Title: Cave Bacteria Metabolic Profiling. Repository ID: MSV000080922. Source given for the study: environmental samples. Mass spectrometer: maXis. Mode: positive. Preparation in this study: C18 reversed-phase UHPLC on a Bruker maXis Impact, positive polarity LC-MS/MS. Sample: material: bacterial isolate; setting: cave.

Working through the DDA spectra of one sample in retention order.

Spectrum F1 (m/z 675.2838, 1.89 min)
157.098 10 C7H13N2O2+
185.093 23 C8H13N2O3+
217.082 9
227.067 6
235.093 22
245.077 21
314.135 6 C13H20N3O6+
332.146 100
333.148 15
344.144 4
Result: Likely formula C27H42N6O14 ([M+H]+, ion C27H43N6O14+). Class: Polypeptides.

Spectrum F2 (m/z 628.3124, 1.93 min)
104.053 19 C4H10NS+
129.102 11 C6H13N2O+
147.113 21 C6H15N2O2+
226.156 23 C11H20N3O2+
244.166 100 C11H22N3O3+
245.169 13
314.117 36
315.119 9
315.205 13
628.313 71 C27H46N7O8S+ (precursor)
Result: Likely formula C27H45N7O8S ([M+H]+, ion C27H46N7O8S+). Class: Polypeptides.
Ranked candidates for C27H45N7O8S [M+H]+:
  CSCCC(NC(=O)C(C)NC(=O)C1CCC(=O)N1)C(=O)NC(C)C(=O)N1CCCC1C(=O)NC(CCCCN)C(=O)O (in silico) 0.20
  other 0.80

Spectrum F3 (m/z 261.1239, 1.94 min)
91.055 14 C7H7+
107.050 100 C7H7O+
108.053 13
113.071 17 C5H9N2O+
119.050 14 C8H7O+
136.076 60 C8H10NO+
153.065 11 C7H9N2O2+
154.074 37
155.081 22 C7H11N2O2+
188.107 12 C12H14NO+ loss of C2H3NO2
Result: [M+H]+ of C14H16N2O3. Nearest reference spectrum cyclo(tyrosyl-prolyl), O=C1C(Cc2ccc(O)cc2)N=C(O)C2CCCN12; the fit is partial, so an isomer is as likely. Belongs to Carboxylic acids and derivatives.

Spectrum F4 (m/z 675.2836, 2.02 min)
157.098 8 C7H13N2O2+
185.092 20 C8H13N2O3+
217.082 5
227.066 8
235.093 19
245.077 20
314.135 5
332.146 100
333.148 14
431.212 4
Result: Likely formula C27H42N6O14 ([M+H]+, ion C27H43N6O14+). Class: Polypeptides.

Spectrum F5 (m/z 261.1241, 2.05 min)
91.055 10 C7H7+ benzyl/tropylium
107.050 100 C7H7O+ hydroxybenzyl
113.072 18 C5H9N2O+
119.049 13 C8H7O+
136.077 55 C8H10NO+ tyrosine immonium
147.045 10 C9H7O2+
154.074 41
155.081 20 C7H11N2O2+ (piece *C1N=C(O)C2CCCN2C1=O)
188.107 12 C12H14NO+ loss of C2H3NO2
261.122 12 C14H17N2O3+ (precursor)
Result: cyclo(tyrosyl-prolyl), C14H16N2O3, [M+H]+, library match (level 2). SMILES N1=C(O)C2CCCN2C(=O)C1Cc1ccc(O)cc1. Belongs to Carboxylic acids and derivatives.

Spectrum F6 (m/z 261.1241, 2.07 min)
91.054 8 C7H7+ benzyl/tropylium
107.050 100 C7H7O+ hydroxybenzyl
113.072 20 C5H9N2O+
119.050 14 C8H7O+
136.076 65 C8H10NO+ tyrosine immonium
147.044 9 C9H7O2+
154.073 34
155.081 25 C7H11N2O2+ (piece *C1N=C(O)C2CCCN2C1=O)
188.107 9 C12H14NO+ loss of C2H3NO2
261.123 11 C14H17N2O3+ (precursor)
Result: [M+H]+ of cyclo(tyrosyl-prolyl) (C14H16N2O3); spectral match. O=C1C(Cc2ccc(O)cc2)N=C(O)C2CCCN12. Compound class: Carboxylic acids and derivatives.

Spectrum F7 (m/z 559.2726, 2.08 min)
86.097 11 C5H12N+
129.102 9 C6H13N2O+
130.050 7 C5H8NO3+
147.076 31 C5H11N2O3+
201.124 10 C9H17N2O3+
227.104 11
244.129 100 C10H18N3O4+
245.130 14
333.051 16
361.046 7
Result: Likely formula C23H38N6O10 ([M+H]+, ion C23H39N6O10+). Class: Polypeptides.

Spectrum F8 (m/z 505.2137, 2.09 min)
181.060 82 C8H9N2O3+
197.129 70 C10H17N2O2+
199.072 64 C8H11N2O4+
217.081 47 C8H13N2O5+
227.067 49 C9H11N2O5+
243.134 61 C11H19N2O4+
244.129 100 C10H18N3O4+
245.077 52 C9H13N2O6+
245.127 28
261.122 35
Result: Likely formula C20H32N4O11 ([M+H]+, ion C20H33N4O11+).

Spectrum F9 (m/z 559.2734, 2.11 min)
129.100 9
130.050 11 C5H8NO3+
147.077 34 C5H11N2O3+
197.127 6
227.104 13
244.130 100 C10H18N3O4+
245.132 22
315.045 7 C11H11N2O9+
333.052 18
361.047 10
Result: Likely formula C23H38N6O10 ([M+H]+, ion C23H39N6O10+). Class: Polypeptides.

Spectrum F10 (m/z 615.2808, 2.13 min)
129.102 11 C6H13N2O+
150.058 11 C5H12NO2S+
209.092 9 C10H13N2O3+
222.125 6
240.135 16 C11H18N3O3+
247.112 100
248.115 10
351.166 11
369.176 17
615.281 26 C26H43N6O9S+ (precursor)
Result: Likely formula C26H42N6O9S ([M+H]+, ion C26H43N6O9S+). Class: Polypeptides.
Ranked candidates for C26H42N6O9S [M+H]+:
  CSCCC(NC(=O)C1CCCN1C(=O)C(CCC(=O)O)NC(=O)C(CCCCN)NC(=O)C1CCC(=O)N1)C(=O)O (in silico) 0.23
  other 0.77

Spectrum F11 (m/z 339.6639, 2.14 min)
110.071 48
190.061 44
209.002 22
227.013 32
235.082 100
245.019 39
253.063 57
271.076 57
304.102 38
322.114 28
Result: Unknown.

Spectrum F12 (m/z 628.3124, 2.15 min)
104.053 17 C4H10NS+
129.103 10 C6H13N2O+
147.113 18 C6H15N2O2+
226.155 15 C11H20N3O2+
244.166 100 C11H22N3O3+
245.169 14
314.117 35
315.203 10
385.153 6
628.312 76 C27H46N7O8S+ (precursor)
Result: Likely formula C27H45N7O8S ([M+H]+, ion C27H46N7O8S+). Class: Polypeptides.
Ranked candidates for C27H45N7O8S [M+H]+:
  CSCCC(NC(=O)C(C)NC(=O)C1CCC(=O)N1)C(=O)NC(C)C(=O)N1CCCC1C(=O)NC(CCCCN)C(=O)O (in silico) 0.20
  other 0.80

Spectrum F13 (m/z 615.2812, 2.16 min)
129.103 13 C6H13N2O+
150.059 10 C5H12NO2S+
209.092 10 C10H13N2O3+
222.124 7 C11H16N3O2+
240.134 17 C11H18N3O3+
247.112 100
248.114 13
351.165 11
369.177 15
615.280 25 C26H43N6O9S+ (precursor)
Result: Likely formula C26H42N6O9S ([M+H]+, ion C26H43N6O9S+). Class: Polypeptides.
Ranked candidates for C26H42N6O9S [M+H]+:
  CSCCC(NC(=O)C1CCCN1C(=O)C(CCC(=O)O)NC(=O)C(CCCCN)NC(=O)C1CCC(=O)N1)C(=O)O (in silico) 0.23
  other 0.77

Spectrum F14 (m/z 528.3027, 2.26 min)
183.149 100 C10H19N2O+
184.152 13
199.108 15 C9H15N2O3+
211.144 54 C11H19N2O2+
215.140 11 C10H19N2O3+
217.118 79 C9H17N2O4+
218.121 11
244.128 22
312.191 33
318.166 29
Result: Likely formula C24H41N5O8 ([M+H]+, ion C24H42N5O8+). Class: Polypeptides.
Ranked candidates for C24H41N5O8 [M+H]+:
  CC(C)CC(NC(=O)C1CCCN1)C(=O)NC(C(=O)N1CCCC1C(=O)NC(C(=O)O)C(C)O)C(C)O (in silico) 0.13
  CCC(C)C(NC(=O)C1CCCN1)C(=O)NC(C(=O)N1CCCC1C(=O)NC(C(=O)O)C(C)O)C(C)O (in silico) 0.05
  other 0.82

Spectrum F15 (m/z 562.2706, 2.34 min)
86.098 14 C5H12N+
173.127 29
187.144 23 C9H19N2O2+
197.128 49 C10H17N2O2+
201.124 21 C9H17N2O3+
215.104 15 C9H15N2O4+
215.137 30
249.072 100
296.195 16
348.140 41
Result: Likely formula C23H39N5O11 ([M+H]+, ion C23H40N5O11+).

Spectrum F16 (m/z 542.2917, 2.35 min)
129.102 10 C6H13N2O+
147.077 29 C5H11N2O3+
168.076 12 C7H10N3O2+
186.087 22 C7H12N3O3+
227.102 10
244.129 100
245.133 12
282.143 11
299.170 15
331.159 9
Result: Likely formula C23H39N7O8 ([M+H]+, ion C23H40N7O8+). Class: Polypeptides.

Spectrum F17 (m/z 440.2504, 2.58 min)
125.072 17 C6H9N2O+
167.082 58 C8H11N2O2+
184.109 29 C8H14N3O2+
195.077 29 C9H11N2O3+
212.103 46 C9H14N3O3+
229.154 100 C11H21N2O3+
230.158 14
239.139 16 C12H19N2O3+
267.133 15
309.143 32 C15H21N2O5+
Result: Likely formula C20H33N5O6 ([M+H]+, ion C20H34N5O6+).

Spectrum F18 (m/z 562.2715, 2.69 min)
86.097 31 C5H12N+
173.129 80 C8H17N2O2+
187.145 59 C9H19N2O2+
197.128 100 C10H17N2O2+
201.124 38 C9H17N2O3+
215.102 51 C9H15N2O4+
215.140 60 C10H19N2O3+
249.072 73
296.197 34
348.140 30
Result: Likely formula C23H39N5O11 ([M+H]+, ion C23H40N5O11+).

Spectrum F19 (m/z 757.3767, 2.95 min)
157.099 87 C7H13N2O2+
185.093 80 C8H13N2O3+
227.103 44
331.162 49
411.189 67
524.274 59
573.290 26
591.279 29
670.341 29 C29H48N7O11+ loss of C3H5NO2
757.376 100 C32H53N8O13+ (precursor)
Result: Likely formula C32H52N8O13 ([M+H]+, ion C32H53N8O13+).

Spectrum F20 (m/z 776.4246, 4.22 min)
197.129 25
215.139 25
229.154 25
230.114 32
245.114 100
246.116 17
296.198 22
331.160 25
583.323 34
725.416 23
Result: Unknown.

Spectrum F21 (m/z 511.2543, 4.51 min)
86.096 4 C5H12N+
120.080 5 C8H10N+
130.064 15 C9H8N+
227.118 100 C14H15N2O+
228.121 18
229.154 12 C11H21N2O3+
235.119 5
255.112 88 C15H15N2O2+
256.115 16
283.108 23 C16H15N2O3+
Result: Likely formula C27H34N4O6 ([M+H]+, ion C27H35N4O6+).

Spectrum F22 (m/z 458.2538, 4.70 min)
161.096 100 C11H13O+
223.076 46 C15H11O2+
263.164 73 C16H23O3+
264.102 40
269.081 38 C16H13O4+
278.186 44
296.163 57 C19H22NO2+
320.162 40
325.144 84 C20H21O4+
356.186 57 C21H26NO4+
Result: Likely formula C26H35NO6 ([M+H]+, ion C26H36NO6+).

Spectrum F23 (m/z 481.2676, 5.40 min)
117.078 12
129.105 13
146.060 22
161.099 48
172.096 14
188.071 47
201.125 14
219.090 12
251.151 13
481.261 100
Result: Unknown.

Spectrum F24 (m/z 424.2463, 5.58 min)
98.985 5 H4O4P+
109.101 7 C8H13+
110.072 5
121.101 6 C9H13+
191.182 7
209.191 6 C14H25O+
252.230 17 C16H30NO+
263.089 7
283.226 100 C17H31O3+
284.230 22
Result: LPE 14:1, C19H38NO7P, [M+H]+; lysophosphatidylethanolamine by its class-specific fragments.

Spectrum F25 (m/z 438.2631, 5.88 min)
98.985 7 H4O4P+
123.119 6 C9H15+
129.104 7
130.086 6 C6H12NO2+
155.012 7
266.250 15 C17H32NO+
297.243 100 C18H33O3+
298.246 13
303.122 8
378.225 7
Result: Lipid: LPE 15:1 (C20H40NO7P, [M+H]+). Double-bond position and branching are not determined.

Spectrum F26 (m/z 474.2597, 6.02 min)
95.085 11
120.967 46
135.119 9
164.009 33
195.003 12 C3H9NaO6P+
311.259 100
312.261 30
333.243 12
431.218 47 C19H37NaO7P+ loss of C2H5N
447.181 11
Result: Likely formula C21H42NO7P ([M+Na]+, ion C21H42NNaO7P+). Class: Glycerophospholipids.

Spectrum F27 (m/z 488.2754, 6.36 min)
120.966 52
135.115 15
164.010 21
195.001 16
325.274 100
326.277 25
327.275 20
445.234 68 C20H39NaO7P+ loss of C2H5N
446.231 12 C19H38NNaO7P+ loss of C3H6
488.277 10 C22H44NNaO7P+ (precursor)
Result: Likely formula C22H44NO7P ([M+Na]+, ion C22H44NNaO7P+). Class: Glycerophospholipids.

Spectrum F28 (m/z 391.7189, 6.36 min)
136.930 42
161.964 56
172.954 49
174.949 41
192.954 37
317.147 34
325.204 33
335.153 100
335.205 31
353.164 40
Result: No confident match or formula.

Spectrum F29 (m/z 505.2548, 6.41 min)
121.104 9
176.992 73 C3H7NaO5P+
195.004 99
269.038 21
311.257 100
312.263 23
413.204 32
431.217 17
487.237 11
505.253 82 C22H43NaO9P+ (precursor)
Result: Lipid LPG 16:1 (C22H43O9P, [M+Na]+); chains and positions are not fixed.

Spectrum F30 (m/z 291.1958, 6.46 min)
161.095 3
191.108 2
203.106 4
217.124 2
217.159 3
233.155 24 C15H21O2+ loss of C3H6O
234.156 5
249.186 100 C16H25O2+ loss of C2H2O
250.190 18
291.193 3 C18H27O3+ (precursor)
Result: Ion formula C18H27O3+; adduct and structure open.
Ranked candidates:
  COC(=O)CC(O)c1cc(C(C)(C)C)c(O)c(C(C)(C)C)c1 as [M+H-H2O]+ 0.08
  1-(3,5-ditert-butyl-4-hydroxyphenyl)butane-1,3-dione, CC(=O)CC(=O)c1cc(C(C)(C)C)c(O)c(C(C)(C)C)c1 as [M+H]+ 0.05
  other 0.87
